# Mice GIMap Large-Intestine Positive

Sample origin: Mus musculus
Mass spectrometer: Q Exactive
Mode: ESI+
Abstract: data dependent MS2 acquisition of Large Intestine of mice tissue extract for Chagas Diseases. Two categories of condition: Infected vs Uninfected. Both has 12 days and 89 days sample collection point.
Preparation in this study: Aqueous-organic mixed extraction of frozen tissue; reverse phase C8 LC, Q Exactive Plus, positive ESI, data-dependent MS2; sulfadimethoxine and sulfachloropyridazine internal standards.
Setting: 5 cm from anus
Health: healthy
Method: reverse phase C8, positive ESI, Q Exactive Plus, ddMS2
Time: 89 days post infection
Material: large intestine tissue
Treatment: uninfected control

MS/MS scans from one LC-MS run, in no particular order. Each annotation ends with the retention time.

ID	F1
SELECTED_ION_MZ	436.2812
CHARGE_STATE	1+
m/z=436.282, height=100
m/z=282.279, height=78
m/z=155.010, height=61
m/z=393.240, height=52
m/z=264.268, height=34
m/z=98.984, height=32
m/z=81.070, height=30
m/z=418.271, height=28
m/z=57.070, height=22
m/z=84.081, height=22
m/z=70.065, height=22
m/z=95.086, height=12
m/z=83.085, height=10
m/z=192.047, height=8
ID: Best ion formula, uncertain: C21H43NO6P+. Eluted at 2.98 min.
Peaks:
  436.282 C21H43NO6P+ (precursor)
  418.271 C21H41NO5P+
  393.240 C19H38O6P+
  282.279 C18H36NO+
  264.268 C18H34N+
  155.010 C3H8O5P+
  98.984 H4O4P+
  95.086 C7H11+
  84.081 C5H10N+
  83.085 C6H11+
  81.070 C6H9+
  70.065 C4H8N+
  57.070 C4H9+

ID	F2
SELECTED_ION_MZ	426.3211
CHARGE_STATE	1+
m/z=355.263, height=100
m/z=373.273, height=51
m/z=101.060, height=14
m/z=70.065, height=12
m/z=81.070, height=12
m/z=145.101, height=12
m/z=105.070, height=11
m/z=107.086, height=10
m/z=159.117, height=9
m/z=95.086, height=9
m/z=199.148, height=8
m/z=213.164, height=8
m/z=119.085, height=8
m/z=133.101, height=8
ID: Composition C24H44NO5+; not identified further. Eluted at 2.81 min.
Peaks:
  373.273 C24H37O3+
  355.263 C24H35O2+
  213.164 C16H21+
  199.148 C15H19+
  159.117 C12H15+
  145.101 C11H13+
  133.101 C10H13+
  119.085 C9H11+
  107.086 C8H11+
  105.070 C8H9+
  101.060 C5H9O2+
  95.086 C7H11+
  81.070 C6H9+

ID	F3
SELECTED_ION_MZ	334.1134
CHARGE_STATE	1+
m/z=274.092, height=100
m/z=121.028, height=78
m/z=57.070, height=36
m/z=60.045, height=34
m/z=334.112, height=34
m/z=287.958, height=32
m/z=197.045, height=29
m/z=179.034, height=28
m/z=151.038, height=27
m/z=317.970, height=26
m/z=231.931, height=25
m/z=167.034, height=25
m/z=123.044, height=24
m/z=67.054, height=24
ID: Composition C13H20NO9+; not identified further. Eluted at 5.83 min.
Peaks:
  334.112 C13H20NO9+ (precursor)
  274.092 C11H16NO7+
  197.045 C9H9O5+
  179.034 C9H7O4+
  167.034 C8H7O4+
  151.038 C8H7O3+
  123.044 C7H7O2+
  121.028 C7H5O2+
  67.054 C5H7+
  60.045 C2H6NO+
  57.070 C4H9+

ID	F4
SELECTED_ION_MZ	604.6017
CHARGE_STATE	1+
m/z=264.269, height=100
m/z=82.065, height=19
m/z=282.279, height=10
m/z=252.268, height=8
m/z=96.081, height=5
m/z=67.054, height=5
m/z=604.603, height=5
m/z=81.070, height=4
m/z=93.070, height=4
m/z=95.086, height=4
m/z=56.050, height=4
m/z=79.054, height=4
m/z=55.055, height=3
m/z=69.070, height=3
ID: Lipid: Cer 18:1;O2/22:0 (C40H79NO3, [M+H-H2O]+). Eluted at 4.74 min.
Peaks:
  604.603 C40H78NO2+ (precursor)
  282.279 C18H36NO+
  264.269 C18H34N+
  252.268 C17H34N+
  96.081 C6H10N+
  82.065 C5H8N+
  81.070 C6H9+
  67.054 C5H7+

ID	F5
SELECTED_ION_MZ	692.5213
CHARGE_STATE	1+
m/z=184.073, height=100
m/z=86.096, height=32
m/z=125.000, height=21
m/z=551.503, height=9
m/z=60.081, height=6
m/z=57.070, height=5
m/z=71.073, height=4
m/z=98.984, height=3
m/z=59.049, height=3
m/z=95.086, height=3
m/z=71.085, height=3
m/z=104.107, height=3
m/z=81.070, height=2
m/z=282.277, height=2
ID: Composition C37H75NO8P+; not identified further. Likely class: Glycerophospholipids. Eluted at 4.01 min.
Peaks:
  551.503 C35H67O4+
  184.073 C5H15NO4P+
  125.000 C2H6O4P+
  86.096 C5H12N+
  60.081 C3H10N+
  57.070 C4H9+

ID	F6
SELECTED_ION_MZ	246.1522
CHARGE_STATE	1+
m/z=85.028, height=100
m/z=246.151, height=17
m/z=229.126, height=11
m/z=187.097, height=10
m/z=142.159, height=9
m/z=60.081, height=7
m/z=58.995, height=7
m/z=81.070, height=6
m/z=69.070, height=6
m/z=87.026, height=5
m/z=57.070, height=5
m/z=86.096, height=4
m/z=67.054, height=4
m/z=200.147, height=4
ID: Composition C12H24NO2S+; not identified further. Eluted at 2.75 min.
Peaks:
  246.151 C12H24NO2S+ (precursor)
  229.126 C12H21O2S+
  200.147 C11H22NS+
  142.159 C9H20N+
  87.026 C4H7S+
  86.096 C5H12N+
  85.028 C4H5O2+
  81.070 C6H9+
  69.070 C5H9+
  67.054 C5H7+
  60.081 C3H10N+
  58.995 C2H3S+
  57.070 C4H9+

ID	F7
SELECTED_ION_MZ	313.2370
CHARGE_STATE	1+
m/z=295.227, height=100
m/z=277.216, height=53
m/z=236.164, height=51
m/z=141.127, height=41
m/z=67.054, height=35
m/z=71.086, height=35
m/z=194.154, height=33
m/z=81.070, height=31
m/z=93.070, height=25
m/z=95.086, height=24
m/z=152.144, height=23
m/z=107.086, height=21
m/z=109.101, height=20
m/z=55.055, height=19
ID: Composition C18H33O4+; not identified further. Eluted at 2.80 min.
Peaks:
  295.227 C18H31O3+
  277.216 C18H29O2+
  141.127 C9H17O+
  109.101 C8H13+
  107.086 C8H11+
  95.086 C7H11+
  93.070 C7H9+
  81.070 C6H9+
  71.086 C5H11+
  67.054 C5H7+
  55.055 C4H7+

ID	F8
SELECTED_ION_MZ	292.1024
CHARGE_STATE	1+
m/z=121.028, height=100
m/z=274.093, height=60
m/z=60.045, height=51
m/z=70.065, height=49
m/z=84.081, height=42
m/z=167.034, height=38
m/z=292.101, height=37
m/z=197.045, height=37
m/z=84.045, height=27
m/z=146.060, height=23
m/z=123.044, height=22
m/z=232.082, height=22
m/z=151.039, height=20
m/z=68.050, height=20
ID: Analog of Aceneuramic acid (CC(=O)NC(C(O)CC(=O)C(=O)O)C(O)C(O)C(O)CO); mass difference -18.0106, -H2O. (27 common, 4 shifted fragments) Ion formula C11H18NO8+. Treat the relationship as a lead only. Eluted at 1.42 min.
Peaks:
  292.101 C11H18NO8+ (precursor)
  274.093 C11H16NO7+
  232.082 C9H14NO6+
  197.045 C9H9O5+
  167.034 C8H7O4+
  151.039 C8H7O3+
  123.044 C7H7O2+
  121.028 C7H5O2+
  84.045 C4H6NO+
  68.050 C4H6N+
  60.045 C2H6NO+

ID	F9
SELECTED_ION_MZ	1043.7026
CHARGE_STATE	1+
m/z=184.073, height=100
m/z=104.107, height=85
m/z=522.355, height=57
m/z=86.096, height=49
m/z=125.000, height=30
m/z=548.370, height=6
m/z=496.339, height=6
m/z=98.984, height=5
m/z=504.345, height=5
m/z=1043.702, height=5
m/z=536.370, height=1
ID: Composition C52H105N2O14P2+; not identified further. Eluted at 3.03 min.
Peaks:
  1043.702 C52H105N2O14P2+ (precursor)
  504.345 C26H51NO6P+
  496.339 C24H51NO7P+
  184.073 C5H15NO4P+
  125.000 C2H6O4P+
  104.107 C5H14NO+
  98.984 H4O4P+
  86.096 C5H12N+

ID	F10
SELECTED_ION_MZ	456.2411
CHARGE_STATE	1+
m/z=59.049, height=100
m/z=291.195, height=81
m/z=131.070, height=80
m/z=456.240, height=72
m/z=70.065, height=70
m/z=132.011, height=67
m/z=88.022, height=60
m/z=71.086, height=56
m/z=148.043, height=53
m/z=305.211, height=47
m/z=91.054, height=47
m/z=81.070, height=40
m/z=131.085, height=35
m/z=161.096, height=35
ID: Composition C23H38NO6S+; not identified further. Eluted at 2.75 min.
Peaks:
  456.240 C23H38NO6S+ (precursor)
  305.211 C19H29O3+
  291.195 C18H27O3+
  161.096 C11H13O+
  148.043 C5H10NO2S+
  132.011 C4H6NO2S+
  131.085 C10H11+
  131.070 C6H11O3+
  91.054 C7H7+
  88.022 C3H6NS+
  81.070 C6H9+
  71.086 C5H11+
  70.065 C4H8N+
  59.049 C3H7O+

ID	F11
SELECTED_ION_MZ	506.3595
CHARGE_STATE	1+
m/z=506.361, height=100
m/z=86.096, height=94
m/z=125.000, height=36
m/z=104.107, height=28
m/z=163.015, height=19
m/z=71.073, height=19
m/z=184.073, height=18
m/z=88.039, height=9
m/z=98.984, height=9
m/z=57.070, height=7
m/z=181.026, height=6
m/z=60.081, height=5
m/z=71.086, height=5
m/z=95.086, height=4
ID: Composition C26H53NO6P+; not identified further. Eluted at 3.08 min.
Peaks:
  506.361 C26H53NO6P+ (precursor)
  184.073 C5H15NO4P+
  181.026 C5H10O5P+
  163.015 C5H8O4P+
  125.000 C2H6O4P+
  104.107 C5H14NO+
  98.984 H4O4P+
  95.086 C7H11+
  88.039 C3H6NO2+
  86.096 C5H12N+
  71.086 C5H11+
  60.081 C3H10N+
  57.070 C4H9+

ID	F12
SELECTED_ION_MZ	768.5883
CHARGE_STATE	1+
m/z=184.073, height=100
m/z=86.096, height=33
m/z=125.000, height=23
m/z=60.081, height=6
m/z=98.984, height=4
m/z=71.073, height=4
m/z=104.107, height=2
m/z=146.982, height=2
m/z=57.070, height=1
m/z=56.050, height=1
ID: Composition C44H83NO7P+; not identified further. Likely class: Glycerophospholipids. Eluted at 5.62 min.
Peaks:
  184.073 C5H15NO4P+
  125.000 C2H6O4P+
  98.984 H4O4P+
  86.096 C5H12N+
  60.081 C3H10N+

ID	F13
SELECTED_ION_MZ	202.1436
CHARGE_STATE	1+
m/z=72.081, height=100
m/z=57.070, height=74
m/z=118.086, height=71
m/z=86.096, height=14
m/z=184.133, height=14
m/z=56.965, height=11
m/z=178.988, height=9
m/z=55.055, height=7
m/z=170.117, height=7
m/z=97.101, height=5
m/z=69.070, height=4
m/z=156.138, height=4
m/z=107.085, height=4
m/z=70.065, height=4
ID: Ion C10H20NO3+, likely [M+H]+ of C10H19NO3; structure open. Eluted at 2.61 min.
Peaks:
  184.133 C10H18NO2+
  170.117 C9H16NO2+
  156.138 C9H18NO+
  118.086 C5H12NO2+
  107.085 C8H11+
  97.101 C7H13+
  86.096 C5H12N+
  72.081 C4H10N+
  70.065 C4H8N+
  69.070 C5H9+
  57.070 C4H9+
  55.055 C4H7+

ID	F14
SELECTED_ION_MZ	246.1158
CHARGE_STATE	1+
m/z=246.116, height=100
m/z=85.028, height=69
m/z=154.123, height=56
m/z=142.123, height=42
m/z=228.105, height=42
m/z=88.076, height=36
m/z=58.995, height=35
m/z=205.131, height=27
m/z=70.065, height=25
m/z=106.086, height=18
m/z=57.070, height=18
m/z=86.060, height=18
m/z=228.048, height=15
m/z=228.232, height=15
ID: Composition C11H20NO3S+; not identified further. Eluted at 2.69 min.
Candidates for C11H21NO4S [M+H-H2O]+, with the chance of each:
  CCCCCCC(O)C(=O)NC(CS)C(=O)O (in silico): 0.08
  CCCCCC(O)CC(=O)NC(CS)C(=O)O (in silico): 0.03
  something else: 0.89
Peaks:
  246.116 C11H20NO3S+ (precursor)
  228.105 C11H18NO2S+
  154.123 C9H16NO+
  142.123 C8H16NO+
  106.086 C4H12NO2+
  88.076 C4H10NO+
  86.060 C4H8NO+
  85.028 C4H5O2+
  70.065 C4H8N+
  58.995 C2H3S+
  57.070 C4H9+

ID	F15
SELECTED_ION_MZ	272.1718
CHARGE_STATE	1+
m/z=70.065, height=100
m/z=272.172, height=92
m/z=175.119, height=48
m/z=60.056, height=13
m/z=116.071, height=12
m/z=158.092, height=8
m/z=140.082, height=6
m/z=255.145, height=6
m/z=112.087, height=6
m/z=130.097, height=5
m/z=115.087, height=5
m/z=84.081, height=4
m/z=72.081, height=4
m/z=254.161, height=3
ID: Ion C11H22N5O3+, likely [M+H]+ of C11H21N5O3; structure open. Eluted at 2.21 min.
Candidates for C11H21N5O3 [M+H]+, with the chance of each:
  NC(N)=NCCCC(N)C(=O)N1CCCC1C(=O)O: 0.40
  Prolylarginine, N=C(N)NCCCC(NC(=O)C1CCCN1)C(=O)O: 0.07
  something else: 0.53
Peaks:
  272.172 C11H22N5O3+ (precursor)
  255.145 C11H19N4O3+
  175.119 C6H15N4O2+
  158.092 C6H12N3O2+
  140.082 C6H10N3O+
  130.097 C5H12N3O+
  116.071 C5H10NO2+
  115.087 C5H11N2O+
  112.087 C5H10N3+
  84.081 C5H10N+
  72.081 C4H10N+
  70.065 C4H8N+

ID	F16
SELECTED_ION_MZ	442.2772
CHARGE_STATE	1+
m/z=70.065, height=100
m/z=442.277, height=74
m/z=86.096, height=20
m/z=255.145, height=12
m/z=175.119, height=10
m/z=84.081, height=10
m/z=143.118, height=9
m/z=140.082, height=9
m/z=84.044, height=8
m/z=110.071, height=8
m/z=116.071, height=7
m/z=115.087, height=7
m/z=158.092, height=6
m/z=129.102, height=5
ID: Ion C19H36N7O5+, likely [M+H]+ of C19H35N7O5; structure open. Eluted at 2.27 min.
Peaks:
  442.277 C19H36N7O5+ (precursor)
  255.145 C11H19N4O3+
  175.119 C6H15N4O2+
  158.092 C6H12N3O2+
  143.118 C7H15N2O+
  140.082 C6H10N3O+
  129.102 C6H13N2O+
  116.071 C5H10NO2+
  115.087 C5H11N2O+
  110.071 C5H8N3+
  86.096 C5H12N+
  84.081 C5H10N+
  84.044 C4H6NO+
  70.065 C4H8N+

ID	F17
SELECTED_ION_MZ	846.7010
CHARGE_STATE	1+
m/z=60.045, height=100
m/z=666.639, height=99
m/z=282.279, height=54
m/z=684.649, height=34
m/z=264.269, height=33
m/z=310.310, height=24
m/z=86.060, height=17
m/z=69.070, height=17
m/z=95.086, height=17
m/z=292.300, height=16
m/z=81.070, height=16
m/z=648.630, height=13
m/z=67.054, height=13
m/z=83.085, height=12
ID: [M+H]+ of HexCer 42:0;O4, C48H95NO10. Eluted at 4.16 min.
Peaks:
  684.649 C42H86NO5+
  666.639 C42H84NO4+
  648.630 C42H82NO3+
  310.310 C20H40NO+
  292.300 C20H38N+
  282.279 C18H36NO+
  264.269 C18H34N+
  95.086 C7H11+
  86.060 C4H8NO+
  83.085 C6H11+
  81.070 C6H9+
  69.070 C5H9+
  67.054 C5H7+
  60.045 C2H6NO+
